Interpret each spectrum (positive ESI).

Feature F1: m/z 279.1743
> 91.0602 / 50
> 105.0672 / 47
> 117.0705 / 66 "C9H9+"
> 149.0225 / 333
> 171.0858 / 35
> 181.0968 / 36
> 185.0950 / 66 "C13H13O+ (loss of C7H10)"
> 195.0766 / 34
> 195.1190 / 72
> 209.0925 / 54
> 209.1313 / 92 "C16H17+ (loss of C4H6O)"
> 210.1319 / 41
> 221.1316 / 65 "C17H17+ (loss of C3H6O)"
> 222.1423 / 37
> 223.1106 / 141 "C16H15O+ (loss of C4H8)"
> 223.1460 / 100 "C17H19+ (loss of C3H4O)"
> 224.1176 / 63
> 233.1309 / 232 "C18H17+ (loss of C2H6O)"
> 235.1419 / 41
> 237.1228 / 124
> 249.1187 / 63
> 250.1381 / 44
> 251.1378 / 44
> 251.1790 / 433 "C19H23+ (loss of CO)"
> 252.1797 / 57
> 261.1616 / 67 "C20H21+ (loss of H2O)"
> 264.1456 / 56
> 279.1723 / 999 "C20H23O+ precursor"
Interpretation: Ion formula C20H23O+; adduct and structure open. This ion alone may not settle the call. tR 8.3 min.

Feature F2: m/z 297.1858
> 135.1162 / 150 "C10H15+"
> 157.0983 / 97
> 159.0815 / 91 "C11H11O+"
> 173.0969 / 121 "C12H13O+"
> 175.1114 / 109 "C12H15O+"
> 185.0954 / 138 "C13H13O+"
> 186.1045 / 82
> 187.1102 / 114 "C13H15O+"
> 195.1136 / 80
> 199.1104 / 92 "C14H15O+ (loss of C6H10O)"
> 201.1263 / 195 "C14H17O+ (loss of C6H8O)"
> 209.1323 / 135 "C16H17+ (loss of C4H8O2)"
> 211.1121 / 179 "C15H15O+ (loss of C5H10O)"
> 213.1264 / 189 "C15H17O+ (loss of C5H8O)"
> 223.1115 / 84 "C16H15O+ (loss of C4H10O)"
> 223.1473 / 353 "C17H19+ (loss of C3H6O2)"
> 227.1054 / 99 "C15H15O2+ (loss of C5H10)"
> 227.1432 / 123 "C16H19O+ (loss of C4H6O)"
> 229.1212 / 260 "C15H17O2+ (loss of C5H8)"
> 237.1257 / 105 "C17H17O+ (loss of C3H8O)"
> 241.1207 / 288 "C16H17O2+ (loss of C4H8)"
> 251.1779 / 207 "C19H23+ (loss of CH2O2)"
> 255.1373 / 220 "C17H19O2+ (loss of C3H6)"
> 261.1650 / 82 "C20H21+ (loss of 2 H2O)"
> 269.1890 / 354 "C19H25O+ (loss of CO)"
> 279.1731 / 397 "C20H23O+ (loss of H2O)"
> 280.1803 / 95
> 297.1840 / 999 "C20H25O2+ precursor"
Interpretation: Ion formula C20H25O2+; adduct and structure open. tR 8.3 min.

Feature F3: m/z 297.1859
> 135.1160 / 186 "C10H15+"
> 157.1006 / 100 "C12H13+"
> 159.0790 / 104 "C11H11O+"
> 173.0954 / 109 "C12H13O+"
> 175.1111 / 86 "C12H15O+"
> 185.0949 / 176 "C13H13O+"
> 187.1118 / 116 "C13H15O+"
> 195.1159 / 100 "C15H15+"
> 201.1269 / 215 "C14H17O+ (loss of C6H8O)"
> 203.1053 / 83 "C13H15O2+ (loss of C7H10)"
> 209.1326 / 128 "C16H17+ (loss of C4H8O2)"
> 211.1105 / 202 "C15H15O+ (loss of C5H10O)"
> 213.1257 / 142 "C15H17O+ (loss of C5H8O)"
> 223.1092 / 103 "C16H15O+ (loss of C4H10O)"
> 223.1481 / 366 "C17H19+ (loss of C3H6O2)"
> 224.1520 / 97
> 227.1053 / 104 "C15H15O2+ (loss of C5H10)"
> 227.1423 / 122 "C16H19O+ (loss of C4H6O)"
> 229.1201 / 276 "C15H17O2+ (loss of C5H8)"
> 237.1267 / 114 "C17H17O+ (loss of C3H8O)"
> 239.1417 / 99 "C17H19O+ (loss of C3H6O)"
> 241.1208 / 288 "C16H17O2+ (loss of C4H8)"
> 241.1554 / 86 "C17H21O+ (loss of C3H4O)"
> 251.1787 / 196 "C19H23+ (loss of CH2O2)"
> 255.1364 / 203 "C17H19O2+ (loss of C3H6)"
> 269.1883 / 392 "C19H25O+ (loss of CO)"
> 279.1725 / 414 "C20H23O+ (loss of H2O)"
> 297.1832 / 999 "C20H25O2+ precursor"
Interpretation: Ion formula C20H25O2+; adduct and structure open. tR 8.2 min.

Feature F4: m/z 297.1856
> 135.1167 / 201 "C10H15+"
> 157.1002 / 90 "C12H13+"
> 159.0802 / 105 "C11H11O+"
> 173.0966 / 97 "C12H13O+"
> 183.1167 / 85 "C14H15+"
> 185.0947 / 164 "C13H13O+"
> 187.1109 / 114 "C13H15O+"
> 195.1157 / 80 "C15H15+"
> 199.1099 / 116 "C14H15O+ (loss of C6H10O)"
> 201.1271 / 261 "C14H17O+ (loss of C6H8O)"
> 203.1050 / 97 "C13H15O2+ (loss of C7H10)"
> 209.1309 / 143 "C16H17+ (loss of C4H8O2)"
> 211.1115 / 192 "C15H15O+ (loss of C5H10O)"
> 213.1262 / 215 "C15H17O+ (loss of C5H8O)"
> 223.1110 / 122 "C16H15O+ (loss of C4H10O)"
> 223.1473 / 390 "C17H19+ (loss of C3H6O2)"
> 227.1059 / 95 "C15H15O2+ (loss of C5H10)"
> 227.1432 / 137 "C16H19O+ (loss of C4H6O)"
> 229.1216 / 282 "C15H17O2+ (loss of C5H8)"
> 237.1249 / 167 "C17H17O+ (loss of C3H8O)"
> 239.1421 / 94 "C17H19O+ (loss of C3H6O)"
> 241.1219 / 372 "C16H17O2+ (loss of C4H8)"
> 251.1799 / 275 "C19H23+ (loss of CH2O2)"
> 255.1363 / 259 "C17H19O2+ (loss of C3H6)"
> 269.1881 / 403 "C19H25O+ (loss of CO)"
> 279.1725 / 386 "C20H23O+ (loss of H2O)"
> 280.1745 / 91
> 297.1830 / 999 "C20H25O2+ precursor"
Interpretation: Ion formula C20H25O2+; adduct and structure open. tR 8.1 min.

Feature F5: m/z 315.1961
> 107.0855 / 107 "C8H11+"
> 121.1026 / 88 "C9H13+"
> 135.1183 / 76 "C10H15+"
> 139.0734 / 67 "C8H11O2+"
> 147.1154 / 161 "C11H15+"
> 151.0761 / 69 "C9H11O2+"
> 159.0778 / 98
> 159.1159 / 81 "C12H15+"
> 173.0961 / 86 "C12H13O+"
> 175.1451 / 123
> 195.1148 / 70 "C15H15+"
> 203.1042 / 87 "C13H15O2+"
> 209.1313 / 158 "C16H17+"
> 213.1260 / 156 "C15H17O+"
> 215.1051 / 169 "C14H15O2+"
> 223.1112 / 74
> 231.1364 / 98 "C15H19O2+ (loss of C5H8O)"
> 241.1206 / 85 "C16H17O2+ (loss of C4H10O)"
> 241.1962 / 135 "C18H25+ (loss of C2H2O3)"
> 251.1795 / 119 "C19H23+ (loss of CH2O2 + H2O)"
> 259.1309 / 77 "C16H19O3+ (loss of C4H8)"
> 269.1888 / 999 "C19H25O+ (loss of CH2O2)"
> 270.1930 / 139
> 279.1718 / 118 "C20H23O+ (loss of 2 H2O)"
> 287.1995 / 96 "C19H27O2+ (loss of CO)"
> 297.1833 / 604 "C20H25O2+ (loss of H2O)"
> 298.1866 / 110
> 315.1942 / 445 "C20H27O3+ precursor"
Interpretation: Ion formula C20H27O3+; adduct and structure open. tR 8.1 min.

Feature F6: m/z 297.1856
> 135.1167 / 210 "C10H15+"
> 157.0987 / 83
> 159.0797 / 105 "C11H11O+"
> 171.0782 / 64 "C12H11O+"
> 173.0947 / 80 "C12H13O+"
> 175.1100 / 92 "C12H15O+"
> 185.0955 / 140 "C13H13O+"
> 187.1111 / 129 "C13H15O+"
> 201.1278 / 230 "C14H17O+ (loss of C6H8O)"
> 203.1019 / 86
> 209.1316 / 142 "C16H17+ (loss of C4H8O2)"
> 211.1118 / 140 "C15H15O+ (loss of C5H10O)"
> 213.1270 / 151 "C15H17O+ (loss of C5H8O)"
> 223.1085 / 129 "C16H15O+ (loss of C4H10O)"
> 223.1467 / 391 "C17H19+ (loss of C3H6O2)"
> 224.1523 / 71
> 227.1077 / 91 "C15H15O2+ (loss of C5H10)"
> 227.1399 / 93 "C16H19O+ (loss of C4H6O)"
> 229.1218 / 249 "C15H17O2+ (loss of C5H8)"
> 237.1261 / 118 "C17H17O+ (loss of C3H8O)"
> 239.1426 / 102 "C17H19O+ (loss of C3H6O)"
> 241.1208 / 258 "C16H17O2+ (loss of C4H8)"
> 251.1785 / 198 "C19H23+ (loss of CH2O2)"
> 255.1361 / 315 "C17H19O2+ (loss of C3H6)"
> 269.1887 / 282 "C19H25O+ (loss of CO)"
> 270.1914 / 72
> 279.1723 / 360 "C20H23O+ (loss of H2O)"
> 297.1833 / 999 "C20H25O2+ precursor"
Interpretation: Ion formula C20H25O2+; adduct and structure open. tR 8.0 min.

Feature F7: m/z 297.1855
> 135.1167 / 175 "C10H15+"
> 157.1015 / 92 "C12H13+"
> 159.0804 / 80 "C11H11O+"
> 173.0935 / 99
> 175.1102 / 80 "C12H15O+"
> 185.0958 / 170 "C13H13O+"
> 187.1107 / 88 "C13H15O+"
> 195.1158 / 91 "C15H15+"
> 199.1111 / 103 "C14H15O+ (loss of C6H10O)"
> 201.1241 / 185
> 203.1044 / 74 "C13H15O2+ (loss of C7H10)"
> 209.1319 / 160 "C16H17+ (loss of C4H8O2)"
> 211.1103 / 163 "C15H15O+ (loss of C5H10O)"
> 213.1270 / 166 "C15H17O+ (loss of C5H8O)"
> 223.1115 / 102 "C16H15O+ (loss of C4H10O)"
> 223.1476 / 350 "C17H19+ (loss of C3H6O2)"
> 227.1060 / 82 "C15H15O2+ (loss of C5H10)"
> 227.1434 / 103 "C16H19O+ (loss of C4H6O)"
> 229.1207 / 243 "C15H17O2+ (loss of C5H8)"
> 237.1260 / 160 "C17H17O+ (loss of C3H8O)"
> 241.1216 / 306 "C16H17O2+ (loss of C4H8)"
> 241.1547 / 85
> 251.1788 / 238 "C19H23+ (loss of CH2O2)"
> 255.1363 / 242 "C17H19O2+ (loss of C3H6)"
> 269.1890 / 395 "C19H25O+ (loss of CO)"
> 270.1931 / 82
> 279.1730 / 435 "C20H23O+ (loss of H2O)"
> 297.1841 / 999 "C20H25O2+ precursor"
Interpretation: Ion formula C20H25O2+; adduct and structure open. tR 8.1 min.

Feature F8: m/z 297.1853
> 135.1168 / 222 "C10H15+"
> 157.0996 / 78 "C12H13+"
> 159.0793 / 93 "C11H11O+"
> 173.0951 / 121 "C12H13O+"
> 175.1122 / 92 "C12H15O+"
> 185.0944 / 185 "C13H13O+"
> 187.1105 / 140 "C13H15O+"
> 189.0903 / 82 "C12H13O2+"
> 199.1114 / 110 "C14H15O+ (loss of C6H10O)"
> 201.1260 / 190 "C14H17O+ (loss of C6H8O)"
> 209.1296 / 101 "C16H17+ (loss of C4H8O2)"
> 211.1103 / 143 "C15H15O+ (loss of C5H10O)"
> 213.1264 / 189 "C15H17O+ (loss of C5H8O)"
> 223.1089 / 131 "C16H15O+ (loss of C4H10O)"
> 223.1466 / 374 "C17H19+ (loss of C3H6O2)"
> 227.1073 / 80 "C15H15O2+ (loss of C5H10)"
> 227.1411 / 130 "C16H19O+ (loss of C4H6O)"
> 229.1214 / 250 "C15H17O2+ (loss of C5H8)"
> 237.1246 / 139 "C17H17O+ (loss of C3H8O)"
> 239.1433 / 101 "C17H19O+ (loss of C3H6O)"
> 241.1201 / 287 "C16H17O2+ (loss of C4H8)"
> 251.1784 / 241 "C19H23+ (loss of CH2O2)"
> 255.1359 / 257 "C17H19O2+ (loss of C3H6)"
> 269.1508 / 81 "C18H21O2+ (loss of C2H4)"
> 269.1873 / 402 "C19H25O+ (loss of CO)"
> 279.1730 / 403 "C20H23O+ (loss of H2O)"
> 280.1755 / 89
> 297.1828 / 999 "C20H25O2+ precursor"
Interpretation: Ion formula C20H25O2+; adduct and structure open. tR 8.0 min.

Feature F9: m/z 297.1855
> 135.1158 / 257 "C10H15+"
> 157.0993 / 97 "C12H13+"
> 159.0794 / 98 "C11H11O+"
> 161.0966 / 75 "C11H13O+"
> 173.0944 / 131 "C12H13O+"
> 173.1304 / 85 "C13H17+"
> 175.1102 / 95 "C12H15O+"
> 185.0969 / 124 "C13H13O+"
> 187.1118 / 105 "C13H15O+"
> 195.1179 / 107 "C15H15+"
> 201.1262 / 203 "C14H17O+ (loss of C6H8O)"
> 209.1312 / 136 "C16H17+ (loss of C4H8O2)"
> 211.1122 / 165 "C15H15O+ (loss of C5H10O)"
> 213.1263 / 176 "C15H17O+ (loss of C5H8O)"
> 223.1118 / 121 "C16H15O+ (loss of C4H10O)"
> 223.1472 / 326 "C17H19+ (loss of C3H6O2)"
> 224.1490 / 99
> 227.1046 / 82 "C15H15O2+ (loss of C5H10)"
> 227.1409 / 143 "C16H19O+ (loss of C4H6O)"
> 229.1220 / 302 "C15H17O2+ (loss of C5H8)"
> 237.1262 / 100 "C17H17O+ (loss of C3H8O)"
> 241.1198 / 262 "C16H17O2+ (loss of C4H8)"
> 251.1784 / 240 "C19H23+ (loss of CH2O2)"
> 255.1357 / 226 "C17H19O2+ (loss of C3H6)"
> 269.1889 / 393 "C19H25O+ (loss of CO)"
> 279.1723 / 442 "C20H23O+ (loss of H2O)"
> 280.1737 / 79
> 297.1838 / 999 "C20H25O2+ precursor"
Interpretation: Ion formula C20H25O2+; adduct and structure open. tR 8.3 min.

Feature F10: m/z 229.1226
> 93.0747 / 26
> 97.1025 / 41 "C7H13+"
> 107.0923 / 26
> 110.1084 / 24
> 129.0622 / 23
> 135.0422 / 19
> 145.0934 / 24
> 147.0925 / 23
> 155.0843 / 21
> 157.1018 / 36 "C12H13+ (loss of C3H4O2)"
> 158.1041 / 21
> 159.0778 / 59
> 168.0957 / 57
> 169.0850 / 73
> 171.0767 / 60
> 172.0787 / 32
> 173.0939 / 116 "C12H13O+ (loss of C3H4O)"
> 183.1152 / 559 "C14H15+ (loss of CH2O2)"
> 186.8107 / 26
> 187.0776 / 87
> 195.1034 / 24
> 196.0885 / 20
> 201.1287 / 268 "C14H17O+ (loss of CO)"
> 211.1100 / 436 "C15H15O+ (loss of H2O)"
> 211.1413 / 38
> 212.1131 / 77
> 213.1828 / 25
> 229.1207 / 999 "C15H17O2+ precursor"
Interpretation: Ion formula C15H17O2+; adduct and structure open. tR 8.0 min.
Structure candidates for C15H18O3 [M+H-H2O]+, most likely first: 0.11 Irofulven, CC1=C(CO)C2=C(C)C3(CC3)C(C)(O)C(=O)C2=C1; 0.89 something else

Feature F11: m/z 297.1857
> 135.1157 / 188 "C10H15+"
> 157.1018 / 82 "C12H13+"
> 159.0827 / 97
> 161.0952 / 90 "C11H13O+"
> 173.0949 / 102 "C12H13O+"
> 175.1110 / 101 "C12H15O+"
> 185.0946 / 140 "C13H13O+"
> 185.1350 / 77
> 187.1094 / 128 "C13H15O+"
> 199.1114 / 90 "C14H15O+ (loss of C6H10O)"
> 201.1264 / 195 "C14H17O+ (loss of C6H8O)"
> 209.1313 / 141 "C16H17+ (loss of C4H8O2)"
> 211.1095 / 171 "C15H15O+ (loss of C5H10O)"
> 213.1265 / 155 "C15H17O+ (loss of C5H8O)"
> 223.1094 / 125 "C16H15O+ (loss of C4H10O)"
> 223.1469 / 355 "C17H19+ (loss of C3H6O2)"
> 224.1514 / 94
> 227.1060 / 78 "C15H15O2+ (loss of C5H10)"
> 227.1424 / 120 "C16H19O+ (loss of C4H6O)"
> 229.1205 / 280 "C15H17O2+ (loss of C5H8)"
> 237.1261 / 125 "C17H17O+ (loss of C3H8O)"
> 241.1202 / 309 "C16H17O2+ (loss of C4H8)"
> 251.1786 / 196 "C19H23+ (loss of CH2O2)"
> 255.1356 / 203 "C17H19O2+ (loss of C3H6)"
> 269.1896 / 326 "C19H25O+ (loss of CO)"
> 270.1898 / 76
> 279.1727 / 381 "C20H23O+ (loss of H2O)"
> 297.1840 / 999 "C20H25O2+ precursor"
Interpretation: Ion formula C20H25O2+; adduct and structure open. tR 8.3 min.

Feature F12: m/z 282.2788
> 81.0709 / 66 "C6H9+"
> 83.0859 / 189 "C6H11+"
> 93.0735 / 53
> 95.0864 / 77 "C7H11+"
> 97.0665 / 102
> 97.1031 / 195
> 100.0754 / 97 "C5H10NO+"
> 107.0842 / 88 "C8H11+"
> 111.0793 / 61 "C7H11O+"
> 111.1158 / 133 "C8H15+"
> 114.0888 / 87
> 121.1005 / 118 "C9H13+"
> 125.0964 / 95 "C8H13O+"
> 125.1372 / 101
> 128.1061 / 85 "C7H14NO+"
> 135.1159 / 135 "C10H15+"
> 137.1308 / 56 "C10H17+"
> 142.1222 / 105 "C8H16NO+"
> 149.1323 / 209 "C11H17+"
> 163.1471 / 147
> 191.1782 / 62
> 195.1716 / 58 "C13H23O+ (loss of C5H13N)"
> 198.1847 / 83 "C12H24NO+ (loss of C6H12)"
> 205.1915 / 71
> 247.2418 / 223 "C18H31+ (loss of H2O + NH3)"
> 265.2526 / 417 "C18H33O+ (loss of NH3)"
> 266.2502 / 95 "C17H32NO+ (loss of CH4)"
> 282.2777 / 999 "C18H36NO+ precursor"
Interpretation: Ion C18H36NO+, likely [M+H]+ of C18H35NO; structure open. tR 8.3 min.

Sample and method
Source: Euphorbia peplus
MS platform: Maxis II q-TOF
Preparation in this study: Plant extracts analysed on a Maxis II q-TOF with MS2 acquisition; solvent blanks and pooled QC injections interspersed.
Data set: Various plant parts
Keywords: Euphorbia, LC-MS
